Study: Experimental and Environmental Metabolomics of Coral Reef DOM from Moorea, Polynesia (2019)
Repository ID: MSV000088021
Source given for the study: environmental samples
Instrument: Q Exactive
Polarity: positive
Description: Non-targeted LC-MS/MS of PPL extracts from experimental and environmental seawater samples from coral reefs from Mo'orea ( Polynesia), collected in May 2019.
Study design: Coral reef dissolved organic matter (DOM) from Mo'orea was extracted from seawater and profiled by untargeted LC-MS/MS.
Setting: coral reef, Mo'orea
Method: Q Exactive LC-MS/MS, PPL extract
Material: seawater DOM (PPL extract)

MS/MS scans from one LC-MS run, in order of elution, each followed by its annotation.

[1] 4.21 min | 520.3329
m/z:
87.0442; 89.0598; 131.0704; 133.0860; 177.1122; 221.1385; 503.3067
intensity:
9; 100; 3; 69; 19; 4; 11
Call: Putatively undecaethylene glycol (C22H46O12, [M+NH4]+): OCCOCCOCCOCCOCCOCCOCCOCCOCCOCCOCCO A positional isomer or stereoisomer could give the same spectrum. Class: Organooxygen compounds.
Peak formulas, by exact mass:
- 503.3067 C22H47O12+ loss of NH3
- 221.1385 C10H21O5+ from *CCOCCOCCOCCOCCO
- 177.1122 C8H17O4+ from *CCOCCOCCOCCO
- 131.0704 C6H11O3+
- 89.0598 C4H9O2+ from *CCOCCO
- 87.0442 C4H7O2+

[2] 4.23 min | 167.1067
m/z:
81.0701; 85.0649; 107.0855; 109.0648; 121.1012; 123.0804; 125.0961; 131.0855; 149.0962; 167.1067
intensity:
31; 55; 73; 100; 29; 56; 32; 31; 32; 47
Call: Ion formula C10H15O2+; adduct and structure open.
Peak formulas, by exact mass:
- 167.1067 C10H15O2+ (precursor)
- 149.0962 C10H13O+ loss of H2O
- 131.0855 C10H11+ loss of 2 H2O
- 125.0961 C8H13O+ loss of C2H2O
- 109.0648 C7H9O+ loss of C3H6O
- 107.0855 C8H11+ loss of C2H4O2
- 85.0649 C5H9O+ loss of C5H6O
- 81.0701 C6H9+ loss of C4H6O2

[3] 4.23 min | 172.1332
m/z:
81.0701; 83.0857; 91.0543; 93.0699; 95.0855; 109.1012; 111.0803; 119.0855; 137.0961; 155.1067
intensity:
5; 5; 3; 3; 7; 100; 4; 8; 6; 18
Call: Likely formula C9H14O2 ([M+NH4]+, ion C9H18NO2+).
Peak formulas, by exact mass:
- 155.1067 C9H15O2+ loss of NH3
- 137.0961 C9H13O+ loss of H2O + NH3
- 119.0855 C9H11+ loss of 2 H2O + NH3
- 111.0803 C7H11O+ loss of C2H7NO
- 109.1012 C8H13+ loss of CH5NO2
- 95.0855 C7H11+ loss of C2H7NO2
- 83.0857 C6H11+ loss of C3H7NO2
- 81.0701 C6H9+ loss of C3H9NO2

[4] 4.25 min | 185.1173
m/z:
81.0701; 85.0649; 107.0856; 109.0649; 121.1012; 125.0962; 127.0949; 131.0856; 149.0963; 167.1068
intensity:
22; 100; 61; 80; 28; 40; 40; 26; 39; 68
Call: Likely formula C10H16O3 ([M+H]+, ion C10H17O3+).
Peak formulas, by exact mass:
- 167.1068 C10H15O2+ loss of H2O
- 149.0963 C10H13O+ loss of 2 H2O
- 131.0856 C10H11+ loss of 3 H2O
- 125.0962 C8H13O+ loss of C2H4O2
- 109.0649 C7H9O+ loss of C3H8O2
- 107.0856 C8H11+ loss of C2H6O3
- 85.0649 C5H9O+ loss of C5H8O2
- 81.0701 C6H9+ loss of C4H8O3

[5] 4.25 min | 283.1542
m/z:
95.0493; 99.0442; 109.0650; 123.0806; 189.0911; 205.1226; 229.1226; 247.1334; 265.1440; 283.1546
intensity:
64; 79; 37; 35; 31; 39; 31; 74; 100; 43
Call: Ion formula C15H23O5+; adduct and structure open.
Peak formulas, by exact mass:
- 283.1546 C15H23O5+ (precursor)
- 265.1440 C15H21O4+ loss of H2O
- 247.1334 C15H19O3+ loss of 2 H2O
- 229.1226 C15H17O2+ loss of 3 H2O
- 205.1226 C13H17O2+ loss of C2H6O3
- 189.0911 C12H13O2+ loss of C3H10O3
- 109.0650 C7H9O+ loss of C8H14O4
- 99.0442 C5H7O2+ loss of C10H16O3
- 95.0493 C6H7O+ loss of C9H16O4

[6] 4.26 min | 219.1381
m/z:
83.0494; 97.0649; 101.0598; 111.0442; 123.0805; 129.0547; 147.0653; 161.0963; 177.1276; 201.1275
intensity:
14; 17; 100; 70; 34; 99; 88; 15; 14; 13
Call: Ion formula C14H19O2+; adduct and structure open.
Peak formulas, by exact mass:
- 201.1275 C14H17O+ loss of H2O
- 177.1276 C12H17O+ loss of C2H2O
- 161.0963 C11H13O+ loss of C3H6O
- 111.0442 C6H7O2+ loss of C8H12
- 101.0598 C5H9O2+ loss of C9H10
- 97.0649 C6H9O+ loss of C8H10O
- 83.0494 C5H7O+ loss of C9H12O

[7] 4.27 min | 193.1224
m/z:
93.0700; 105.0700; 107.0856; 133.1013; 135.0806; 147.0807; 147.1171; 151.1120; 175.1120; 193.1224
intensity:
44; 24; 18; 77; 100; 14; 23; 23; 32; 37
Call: Ion formula C12H17O2+; adduct and structure open.
Peak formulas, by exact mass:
- 193.1224 C12H17O2+ (precursor)
- 175.1120 C12H15O+ loss of H2O
- 151.1120 C10H15O+ loss of C2H2O
- 147.1171 C11H15+ loss of CH2O2
- 147.0807 C10H11O+ loss of C2H6O
- 135.0806 C9H11O+ loss of C3H6O
- 107.0856 C8H11+ loss of C4H6O2
- 105.0700 C8H9+ loss of C4H8O2
- 93.0700 C7H9+ loss of C5H8O2

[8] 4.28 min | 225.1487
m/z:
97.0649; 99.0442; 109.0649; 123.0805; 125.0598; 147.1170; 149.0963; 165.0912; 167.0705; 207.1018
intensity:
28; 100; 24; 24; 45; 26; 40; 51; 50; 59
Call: Likely formula C13H20O3 ([M+H]+, ion C13H21O3+).
Peak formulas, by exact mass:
- 167.0705 C9H11O3+ loss of C4H10
- 165.0912 C10H13O2+ loss of C3H8O
- 149.0963 C10H13O+ loss of C3H8O2
- 147.1170 C11H15+ loss of C2H6O3
- 125.0598 C7H9O2+ loss of C6H12O
- 109.0649 C7H9O+ loss of C6H12O2
- 99.0442 C5H7O2+ loss of C8H14O
- 97.0649 C6H9O+ loss of C7H12O2

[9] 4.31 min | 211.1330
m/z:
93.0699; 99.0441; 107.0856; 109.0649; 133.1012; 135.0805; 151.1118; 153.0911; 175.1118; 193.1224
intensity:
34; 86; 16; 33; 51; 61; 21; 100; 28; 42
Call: Ion formula C12H19O3+; adduct and structure open.
Peak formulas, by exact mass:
- 193.1224 C12H17O2+ loss of H2O
- 175.1118 C12H15O+ loss of 2 H2O
- 153.0911 C9H13O2+ loss of C3H6O
- 151.1118 C10H15O+ loss of C2H4O2
- 135.0805 C9H11O+ loss of C3H8O2
- 109.0649 C7H9O+ loss of C5H10O2
- 107.0856 C8H11+ loss of C4H8O3
- 99.0441 C5H7O2+ loss of C7H12O
- 93.0699 C7H9+ loss of C5H10O3

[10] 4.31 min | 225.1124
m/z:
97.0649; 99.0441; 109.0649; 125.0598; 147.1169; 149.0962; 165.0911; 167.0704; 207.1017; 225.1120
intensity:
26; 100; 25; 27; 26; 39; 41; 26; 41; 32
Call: Ion formula C12H17O4+; adduct and structure open.
Peak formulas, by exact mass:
- 225.1120 C12H17O4+ (precursor)
- 207.1017 C12H15O3+ loss of H2O
- 167.0704 C9H11O3+ loss of C3H6O
- 165.0911 C10H13O2+ loss of C2H4O2
- 149.0962 C10H13O+ loss of C2H4O3
- 147.1169 C11H15+ loss of CH2O4
- 125.0598 C7H9O2+ loss of C5H8O2
- 109.0649 C7H9O+ loss of C5H8O3
- 99.0441 C5H7O2+ loss of C7H10O2
- 97.0649 C6H9O+ loss of C6H8O3

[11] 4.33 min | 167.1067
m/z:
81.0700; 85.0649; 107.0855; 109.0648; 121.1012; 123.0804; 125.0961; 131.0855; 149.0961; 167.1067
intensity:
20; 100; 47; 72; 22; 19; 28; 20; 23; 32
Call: Ion formula C10H15O2+; adduct and structure open.
Peak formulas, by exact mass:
- 167.1067 C10H15O2+ (precursor)
- 149.0961 C10H13O+ loss of H2O
- 131.0855 C10H11+ loss of 2 H2O
- 125.0961 C8H13O+ loss of C2H2O
- 109.0648 C7H9O+ loss of C3H6O
- 107.0855 C8H11+ loss of C2H4O2
- 85.0649 C5H9O+ loss of C5H6O
- 81.0700 C6H9+ loss of C4H6O2

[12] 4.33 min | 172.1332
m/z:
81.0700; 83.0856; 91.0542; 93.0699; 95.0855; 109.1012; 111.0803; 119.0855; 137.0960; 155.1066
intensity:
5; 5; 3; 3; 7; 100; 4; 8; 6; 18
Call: Ion formula C9H18NO2+; adduct and structure open.
Peak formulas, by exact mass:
- 155.1066 C9H15O2+ loss of NH3
- 137.0960 C9H13O+ loss of H2O + NH3
- 119.0855 C9H11+ loss of 2 H2O + NH3
- 111.0803 C7H11O+ loss of C2H7NO
- 109.1012 C8H13+ loss of CH5NO2
- 95.0855 C7H11+ loss of C2H7NO2
- 83.0856 C6H11+ loss of C3H7NO2
- 81.0700 C6H9+ loss of C3H9NO2

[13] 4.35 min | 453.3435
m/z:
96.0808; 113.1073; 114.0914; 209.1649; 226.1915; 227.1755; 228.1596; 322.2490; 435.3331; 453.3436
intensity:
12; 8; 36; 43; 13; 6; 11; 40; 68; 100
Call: Ion formula C24H45N4O4+; adduct and structure open. Likely class: Lactams.
Peak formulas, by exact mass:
- 453.3436 C24H45N4O4+ (precursor)
- 435.3331 C24H43N4O3+ loss of H2O
- 322.2490 C18H32N3O2+ loss of C6H13NO2
- 228.1596 C12H22NO3+
- 227.1755 C12H23N2O2+
- 226.1915 C12H24N3O+
- 209.1649 C12H21N2O+
- 114.0914 C6H12NO+
- 113.1073 C6H13N2+
- 96.0808 C6H10N+

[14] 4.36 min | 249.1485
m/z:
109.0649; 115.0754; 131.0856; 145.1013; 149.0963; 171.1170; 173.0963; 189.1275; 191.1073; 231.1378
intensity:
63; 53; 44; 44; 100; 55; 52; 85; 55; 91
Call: Ion formula C15H21O3+; adduct and structure open.
Peak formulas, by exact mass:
- 231.1378 C15H19O2+ loss of H2O
- 191.1073 C12H15O2+ loss of C3H6O
- 189.1275 C13H17O+ loss of C2H4O2
- 173.0963 C12H13O+ loss of C3H8O2
- 171.1170 C13H15+ loss of C2H6O3
- 149.0963 C10H13O+ loss of C5H8O2
- 145.1013 C11H13+ loss of C4H8O3
- 131.0856 C10H11+ loss of C5H10O3
- 115.0754 C6H11O2+ loss of C9H10O
- 109.0649 C7H9O+ loss of C8H12O2

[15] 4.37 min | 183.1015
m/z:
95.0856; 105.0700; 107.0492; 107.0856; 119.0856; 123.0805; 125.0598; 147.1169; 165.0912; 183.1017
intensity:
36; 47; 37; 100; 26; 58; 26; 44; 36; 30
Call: Ion formula C10H15O3+; adduct and structure open.
Peak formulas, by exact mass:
- 183.1017 C10H15O3+ (precursor)
- 165.0912 C10H13O2+ loss of H2O
- 125.0598 C7H9O2+ loss of C3H6O
- 119.0856 C9H11+ loss of CH2O2 + H2O
- 107.0856 C8H11+ loss of C2H4O3
- 107.0492 C7H7O+ loss of C3H8O2
- 105.0700 C8H9+ loss of C2H6O3
- 95.0856 C7H11+ loss of C3H4O3

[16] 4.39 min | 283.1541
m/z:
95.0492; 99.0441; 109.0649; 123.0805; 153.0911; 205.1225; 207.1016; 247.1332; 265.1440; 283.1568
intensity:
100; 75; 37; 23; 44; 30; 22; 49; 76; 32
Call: Ion formula C15H23O5+; adduct and structure open.
Peak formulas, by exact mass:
- 283.1568 C15H23O5+ (precursor)
- 265.1440 C15H21O4+ loss of H2O
- 247.1332 C15H19O3+ loss of 2 H2O
- 207.1016 C12H15O3+ loss of C3H8O2
- 205.1225 C13H17O2+ loss of C2H6O3
- 153.0911 C9H13O2+ loss of C6H10O3
- 109.0649 C7H9O+ loss of C8H14O4
- 99.0441 C5H7O2+ loss of C10H16O3
- 95.0492 C6H7O+ loss of C9H16O4

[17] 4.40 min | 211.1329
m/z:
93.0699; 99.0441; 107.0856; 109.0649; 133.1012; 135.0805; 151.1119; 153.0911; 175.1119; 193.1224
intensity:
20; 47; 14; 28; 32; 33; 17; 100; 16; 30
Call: Ion formula C12H19O3+; adduct and structure open.
Peak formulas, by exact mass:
- 193.1224 C12H17O2+ loss of H2O
- 175.1119 C12H15O+ loss of 2 H2O
- 153.0911 C9H13O2+ loss of C3H6O
- 151.1119 C10H15O+ loss of C2H4O2
- 135.0805 C9H11O+ loss of C3H8O2
- 109.0649 C7H9O+ loss of C5H10O2
- 107.0856 C8H11+ loss of C4H8O3
- 99.0441 C5H7O2+ loss of C7H12O
- 93.0699 C7H9+ loss of C5H10O3

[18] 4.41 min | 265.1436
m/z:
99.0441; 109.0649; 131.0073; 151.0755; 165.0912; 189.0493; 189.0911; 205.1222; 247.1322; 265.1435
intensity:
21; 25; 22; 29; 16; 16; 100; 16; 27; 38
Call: Ion formula C15H21O4+; adduct and structure open.
Peak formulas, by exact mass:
- 265.1435 C15H21O4+ (precursor)
- 247.1322 C15H19O3+ loss of H2O
- 205.1222 C13H17O2+ loss of C2H4O2
- 189.0911 C12H13O2+ loss of C3H8O2
- 165.0912 C10H13O2+ loss of C5H8O2
- 151.0755 C9H11O2+ loss of C6H10O2
- 109.0649 C7H9O+ loss of C8H12O3
- 99.0441 C5H7O2+ loss of C10H14O2

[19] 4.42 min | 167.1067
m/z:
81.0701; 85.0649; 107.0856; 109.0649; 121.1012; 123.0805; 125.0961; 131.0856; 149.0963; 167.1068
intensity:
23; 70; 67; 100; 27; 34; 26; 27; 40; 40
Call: Ion formula C10H15O2+; adduct and structure open.
Peak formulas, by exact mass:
- 167.1068 C10H15O2+ (precursor)
- 149.0963 C10H13O+ loss of H2O
- 131.0856 C10H11+ loss of 2 H2O
- 125.0961 C8H13O+ loss of C2H2O
- 109.0649 C7H9O+ loss of C3H6O
- 107.0856 C8H11+ loss of C2H4O2
- 85.0649 C5H9O+ loss of C5H6O
- 81.0701 C6H9+ loss of C4H6O2

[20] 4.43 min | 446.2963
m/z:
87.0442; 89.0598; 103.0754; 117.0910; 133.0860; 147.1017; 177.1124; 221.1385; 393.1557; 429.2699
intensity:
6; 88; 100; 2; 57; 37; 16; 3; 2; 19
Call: Likely formula C19H40O10 ([M+NH4]+, ion C19H44NO10+). Likely class: Organooxygen compounds.
Chance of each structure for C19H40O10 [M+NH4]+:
- nonaethylene glycol monomethyl ether, COCCOCCOCCOCCOCCOCCOCCOCCOCCO (0.50)
- other (0.50)
Peak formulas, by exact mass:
- 429.2699 C19H41O10+ loss of NH3
- 177.1124 C8H17O4+
- 147.1017 C7H15O3+
- 103.0754 C5H11O2+
- 89.0598 C4H9O2+
- 87.0442 C4H7O2+

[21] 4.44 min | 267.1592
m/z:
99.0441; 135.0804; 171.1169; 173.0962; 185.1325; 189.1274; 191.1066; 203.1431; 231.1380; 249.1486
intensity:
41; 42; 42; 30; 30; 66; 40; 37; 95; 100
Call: Ion formula C15H23O4+; adduct and structure open.
Peak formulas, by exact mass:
- 249.1486 C15H21O3+ loss of H2O
- 231.1380 C15H19O2+ loss of 2 H2O
- 203.1431 C14H19O+ loss of CH2O2 + H2O
- 191.1066 C12H15O2+ loss of C3H8O2
- 189.1274 C13H17O+ loss of C2H6O3
- 185.1325 C14H17+ loss of CH6O4
- 173.0962 C12H13O+ loss of C3H10O3
- 171.1169 C13H15+ loss of C2H8O4
- 135.0804 C9H11O+ loss of C6H12O3
- 99.0441 C5H7O2+ loss of C10H16O2

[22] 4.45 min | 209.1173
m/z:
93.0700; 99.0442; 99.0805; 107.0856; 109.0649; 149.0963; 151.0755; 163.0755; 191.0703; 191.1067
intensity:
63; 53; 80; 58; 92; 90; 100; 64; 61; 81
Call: Ion formula C12H17O3+; adduct and structure open.
Peak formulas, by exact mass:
- 191.1067 C12H15O2+ loss of H2O
- 163.0755 C10H11O2+ loss of C2H6O
- 151.0755 C9H11O2+ loss of C3H6O
- 149.0963 C10H13O+ loss of C2H4O2
- 109.0649 C7H9O+ loss of C5H8O2
- 107.0856 C8H11+ loss of C4H6O3
- 99.0805 C6H11O+ loss of C6H6O2
- 99.0442 C5H7O2+ loss of C7H10O
- 93.0700 C7H9+ loss of C5H8O3

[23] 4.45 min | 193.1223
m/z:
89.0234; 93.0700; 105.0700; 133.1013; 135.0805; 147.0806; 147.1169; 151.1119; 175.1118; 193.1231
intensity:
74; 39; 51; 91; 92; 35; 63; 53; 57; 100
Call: Ion formula C12H17O2+; adduct and structure open.
Peak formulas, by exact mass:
- 193.1231 C12H17O2+ (precursor)
- 175.1118 C12H15O+ loss of H2O
- 151.1119 C10H15O+ loss of C2H2O
- 147.1169 C11H15+ loss of CH2O2
- 147.0806 C10H11O+ loss of C2H6O
- 135.0805 C9H11O+ loss of C3H6O
- 105.0700 C8H9+ loss of C4H8O2
- 93.0700 C7H9+ loss of C5H8O2

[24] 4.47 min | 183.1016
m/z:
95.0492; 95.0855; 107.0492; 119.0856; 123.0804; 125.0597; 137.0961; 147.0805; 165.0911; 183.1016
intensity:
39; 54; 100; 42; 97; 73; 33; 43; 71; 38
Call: Ion formula C10H15O3+; adduct and structure open.
Peak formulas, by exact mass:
- 183.1016 C10H15O3+ (precursor)
- 165.0911 C10H13O2+ loss of H2O
- 147.0805 C10H11O+ loss of 2 H2O
- 137.0961 C9H13O+ loss of CH2O2
- 125.0597 C7H9O2+ loss of C3H6O
- 119.0856 C9H11+ loss of CH2O2 + H2O
- 107.0492 C7H7O+ loss of C3H8O2
- 95.0855 C7H11+ loss of C3H4O3
- 95.0492 C6H7O+ loss of C4H8O2

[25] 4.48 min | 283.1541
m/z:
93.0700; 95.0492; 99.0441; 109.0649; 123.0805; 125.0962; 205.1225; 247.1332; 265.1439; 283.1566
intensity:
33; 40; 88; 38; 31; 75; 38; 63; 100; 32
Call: Ion formula C15H23O5+; adduct and structure open.
Peak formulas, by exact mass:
- 283.1566 C15H23O5+ (precursor)
- 265.1439 C15H21O4+ loss of H2O
- 247.1332 C15H19O3+ loss of 2 H2O
- 205.1225 C13H17O2+ loss of C2H6O3
- 125.0962 C8H13O+ loss of C7H10O4
- 109.0649 C7H9O+ loss of C8H14O4
- 99.0441 C5H7O2+ loss of C10H16O3
- 95.0492 C6H7O+ loss of C9H16O4
- 93.0700 C7H9+ loss of C8H14O5

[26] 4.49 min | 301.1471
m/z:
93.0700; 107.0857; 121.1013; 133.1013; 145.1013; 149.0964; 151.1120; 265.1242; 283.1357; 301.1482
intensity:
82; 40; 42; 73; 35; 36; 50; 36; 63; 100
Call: Precursor ion composition C15H25O4S+; no structure assigned.
Peak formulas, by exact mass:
- 301.1482 C15H25O4S+ (precursor)
- 283.1357 C15H23O3S+ loss of H2O
- 151.1120 C10H15O+ loss of C5H10O3S
- 149.0964 C10H13O+ loss of C5H12O3S
- 145.1013 C11H13+ loss of C4H12O4S
- 107.0857 C8H11+ loss of C7H14O4S
- 93.0700 C7H9+

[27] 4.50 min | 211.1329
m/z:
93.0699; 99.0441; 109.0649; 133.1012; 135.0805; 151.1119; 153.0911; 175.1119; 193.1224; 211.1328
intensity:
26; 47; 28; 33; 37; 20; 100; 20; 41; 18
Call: Ion formula C12H19O3+; adduct and structure open.
Peak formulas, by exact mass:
- 211.1328 C12H19O3+ (precursor)
- 193.1224 C12H17O2+ loss of H2O
- 175.1119 C12H15O+ loss of 2 H2O
- 153.0911 C9H13O2+ loss of C3H6O
- 151.1119 C10H15O+ loss of C2H4O2
- 135.0805 C9H11O+ loss of C3H8O2
- 109.0649 C7H9O+ loss of C5H10O2
- 99.0441 C5H7O2+ loss of C7H12O
- 93.0699 C7H9+ loss of C5H10O3

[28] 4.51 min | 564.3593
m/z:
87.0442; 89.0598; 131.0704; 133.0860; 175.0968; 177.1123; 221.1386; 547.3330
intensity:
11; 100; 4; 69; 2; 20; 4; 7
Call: [M+NH4]+, C24H50O13, OCCOCCOCCOCCOCCOCCOCCOCCOCCOCCOCCOCCO, dodecaethylene glycol [level 2] Isomers are not excluded. (Organooxygen compounds).
Peak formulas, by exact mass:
- 547.3330 C24H51O13+ loss of NH3
- 221.1386 C10H21O5+ from *CCOCCOCCOCCOCCO
- 177.1123 C8H17O4+ from *CCOCCOCCOCCO
- 175.0968 C8H15O4+
- 131.0704 C6H11O3+
- 89.0598 C4H9O2+ from *CCOCCO
- 87.0442 C4H7O2+

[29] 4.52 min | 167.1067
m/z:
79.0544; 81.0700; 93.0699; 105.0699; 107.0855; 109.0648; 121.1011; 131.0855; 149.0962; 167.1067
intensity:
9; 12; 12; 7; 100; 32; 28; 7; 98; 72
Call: Ion formula C10H15O2+; adduct and structure open. Possibly formed in the source.
Peak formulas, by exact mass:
- 167.1067 C10H15O2+ (precursor)
- 149.0962 C10H13O+ loss of H2O
- 131.0855 C10H11+ loss of 2 H2O
- 109.0648 C7H9O+ loss of C3H6O
- 107.0855 C8H11+ loss of C2H4O2
- 105.0699 C8H9+ loss of C2H6O2
- 93.0699 C7H9+ loss of C3H6O2
- 81.0700 C6H9+ loss of C4H6O2
- 79.0544 C6H7+ loss of C4H8O2

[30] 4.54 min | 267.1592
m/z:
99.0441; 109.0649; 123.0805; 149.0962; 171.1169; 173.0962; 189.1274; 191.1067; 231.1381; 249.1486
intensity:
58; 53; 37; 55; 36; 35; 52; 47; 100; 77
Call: Ion formula C15H23O4+; adduct and structure open.
Peak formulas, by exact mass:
- 249.1486 C15H21O3+ loss of H2O
- 231.1381 C15H19O2+ loss of 2 H2O
- 191.1067 C12H15O2+ loss of C3H8O2
- 189.1274 C13H17O+ loss of C2H6O3
- 173.0962 C12H13O+ loss of C3H10O3
- 171.1169 C13H15+ loss of C2H8O4
- 149.0962 C10H13O+ loss of C5H10O3
- 109.0649 C7H9O+ loss of C8H14O3
- 99.0441 C5H7O2+ loss of C10H16O2
